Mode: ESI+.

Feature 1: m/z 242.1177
(56.0489,144) = C3H6N+,(77.0392,315) = C6H5+,(79.0547,185) = C6H7+,(88.0390,60) = C3H6NO2+,(98.0948,75),(103.0544,247) = C8H7+,(105.0704,999) = C8H9+,(140.0715,288) = C7H10NO2+,(154.0908,43),(182.0627,31),(196.1309,317),(214.0280,68)
Which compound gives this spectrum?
Composition C15H16NO2+; not identified further. Elutes at 771 s.

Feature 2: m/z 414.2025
(70.0653,47) = C4H8N+,(86.0978,77),(96.0456,77) = C5H6NO+,(108.0480,39),(116.0733,105),(120.0777,49) = C3H10N3O2+,(136.0395,192) = C7H6NO2+,(144.0990,117),(157.1356,75),(158.1009,57),(158.1429,57),(167.0782,39),(168.9917,39),(183.0676,41),(184.0658,71),(185.1347,66),(186.1361,41),(188.1423,93) = C13H18N+,(193.0850,31),(204.1438,43),(221.1299,999) = C12H17N2O2+,(234.1435,115),(267.1208,74),(267.1395,165) = C18H19O2+,(273.1655,50) = C21H21+,(319.1671,328) = C17H23N2O4+,(396.1533,209),(414.2063,889) = precursor
Which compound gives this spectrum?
Composition C22H28N3O5+; not identified further. Elutes at 775 s.

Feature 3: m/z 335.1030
(120.0807,34),(189.0674,39),(204.0801,44) = C15H10N+,(214.0661,43),(216.0800,60) = C16H10N+,(217.0851,107),(218.0869,39),(219.0889,47),(229.0779,38),(230.0851,80),(231.0914,38),(241.0691,63),(242.0838,422) = C17H10N2+•,(243.0910,999) = C17H11N2+,(244.0991,86),(245.1043,133),(246.0757,58) = C13H12NO4+,(259.0834,66),(271.0858,679) = C18H11N2O+,(272.0904,60),(273.1075,60),(289.0952,115),(299.0847,185),(317.0964,147),(335.1072,83)
Best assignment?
Ion C19H15N2O4+, likely [M+H]+ of C19H14N2O4; structure open. Elutes at 776 s.

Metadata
Source given for the study: vinegar
Mass spectrometer: Agilent 5977B,  TripleTOF5600
Run details: material: commercial vinegar
Study: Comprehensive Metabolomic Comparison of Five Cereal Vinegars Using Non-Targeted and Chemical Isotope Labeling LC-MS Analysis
